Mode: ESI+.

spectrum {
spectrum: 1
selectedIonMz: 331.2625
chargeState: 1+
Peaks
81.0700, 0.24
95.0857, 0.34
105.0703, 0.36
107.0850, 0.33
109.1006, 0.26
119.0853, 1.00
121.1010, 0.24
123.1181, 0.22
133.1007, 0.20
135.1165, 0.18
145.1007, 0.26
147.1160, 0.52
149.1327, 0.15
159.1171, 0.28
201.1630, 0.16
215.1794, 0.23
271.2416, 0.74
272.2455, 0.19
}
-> Fragment formulas: 271.2416 C20H31+, 147.1160 C11H15+, 119.0853 C9H11+, 107.0850 C8H11+, 105.0703 C8H9+, 95.0857 C7H11+. Composition C22H35O2+; not identified further. tR 12.6 min.

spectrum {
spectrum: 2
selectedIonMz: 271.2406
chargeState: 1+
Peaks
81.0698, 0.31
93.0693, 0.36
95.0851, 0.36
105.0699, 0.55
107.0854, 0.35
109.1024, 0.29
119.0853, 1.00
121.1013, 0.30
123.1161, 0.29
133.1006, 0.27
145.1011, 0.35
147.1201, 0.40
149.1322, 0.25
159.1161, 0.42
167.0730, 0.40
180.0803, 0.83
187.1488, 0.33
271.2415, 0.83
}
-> Fragment formulas: 119.0853 C9H11+, 105.0699 C8H9+. Composition C20H31+; not identified further. tR 12.6 min.

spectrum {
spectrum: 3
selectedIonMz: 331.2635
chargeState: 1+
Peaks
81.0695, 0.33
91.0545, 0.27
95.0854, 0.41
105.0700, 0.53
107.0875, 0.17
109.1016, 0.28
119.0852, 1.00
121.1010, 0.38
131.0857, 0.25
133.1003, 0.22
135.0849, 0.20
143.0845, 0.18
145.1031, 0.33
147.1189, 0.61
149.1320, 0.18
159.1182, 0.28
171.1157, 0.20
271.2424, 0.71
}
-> Peaks explained: 271.2424 C20H31+, 119.0852 C9H11+, 105.0700 C8H9+, 95.0854 C7H11+. Composition C22H35O2+; not identified further. tR 12.5 min.

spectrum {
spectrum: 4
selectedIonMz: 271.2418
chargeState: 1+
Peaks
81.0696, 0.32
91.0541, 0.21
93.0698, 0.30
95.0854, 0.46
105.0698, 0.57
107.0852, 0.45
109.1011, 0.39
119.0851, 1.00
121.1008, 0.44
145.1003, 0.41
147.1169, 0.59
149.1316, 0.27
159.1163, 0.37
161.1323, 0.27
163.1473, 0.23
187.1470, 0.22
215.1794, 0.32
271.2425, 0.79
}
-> Fragments: 147.1169 C11H15+, 119.0851 C9H11+, 105.0698 C8H9+. Composition C20H31+; not identified further. tR 12.6 min.

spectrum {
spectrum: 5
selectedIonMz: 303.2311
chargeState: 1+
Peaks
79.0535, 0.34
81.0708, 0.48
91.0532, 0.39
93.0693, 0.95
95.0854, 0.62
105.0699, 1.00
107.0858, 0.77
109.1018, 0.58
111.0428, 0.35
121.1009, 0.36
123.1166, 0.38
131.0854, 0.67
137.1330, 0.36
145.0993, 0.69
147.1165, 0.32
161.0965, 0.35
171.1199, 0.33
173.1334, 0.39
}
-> Fragment formulas: 131.0854 C10H11+, 107.0858 C8H11+, 105.0699 C8H9+, 93.0693 C7H9+. Composition C20H31O2+; not identified further. tR 12.6 min.

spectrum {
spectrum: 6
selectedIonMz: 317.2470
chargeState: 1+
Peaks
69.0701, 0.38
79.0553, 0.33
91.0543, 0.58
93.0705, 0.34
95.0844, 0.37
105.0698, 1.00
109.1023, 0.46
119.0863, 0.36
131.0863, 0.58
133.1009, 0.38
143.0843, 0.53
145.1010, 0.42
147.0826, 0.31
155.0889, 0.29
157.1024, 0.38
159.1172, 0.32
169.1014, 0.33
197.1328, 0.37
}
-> Peaks explained: 131.0863 C10H11+, 105.0698 C8H9+, 91.0543 C7H7+. Composition C21H33O2+; not identified further. tR 12.5 min.

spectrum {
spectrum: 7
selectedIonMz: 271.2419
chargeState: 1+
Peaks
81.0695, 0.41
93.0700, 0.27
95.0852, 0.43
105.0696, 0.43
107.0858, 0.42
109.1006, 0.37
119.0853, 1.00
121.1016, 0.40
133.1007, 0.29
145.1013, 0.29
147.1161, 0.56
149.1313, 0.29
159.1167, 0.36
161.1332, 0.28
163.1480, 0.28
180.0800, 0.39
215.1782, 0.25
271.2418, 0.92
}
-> Main product ions: 147.1161 C11H15+, 119.0853 C9H11+, 105.0696 C8H9+, 95.0852 C7H11+. Composition C20H31+; not identified further. tR 12.6 min.

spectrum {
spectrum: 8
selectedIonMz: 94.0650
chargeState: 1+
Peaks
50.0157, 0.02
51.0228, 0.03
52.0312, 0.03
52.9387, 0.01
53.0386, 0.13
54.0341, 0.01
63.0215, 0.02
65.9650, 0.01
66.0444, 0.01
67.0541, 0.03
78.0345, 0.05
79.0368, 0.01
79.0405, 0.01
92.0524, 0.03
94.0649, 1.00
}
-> Fragment formulas: 78.0345 C5H4N+, 67.0541 C5H7+, 53.0386 C4H5+, 51.0228 C4H3+. Composition C6H8N+; not identified further. Likely class: Pyridines and derivatives. tR 12.5 min.

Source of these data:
Source: Dictyotales
Instrument: UHPLC-ESI-MS qTof
Preparation in this study: Algal samples extracted, analysed by UHPLC-ESI-qTOF MS/MS.
Study design: Metabolomic profiles of a worldwide collection of brown algae of the order Dictyotales were acquired to link chemistry to phylogeny and environment. Runs are individual algal specimens plus methanol blanks.
Project: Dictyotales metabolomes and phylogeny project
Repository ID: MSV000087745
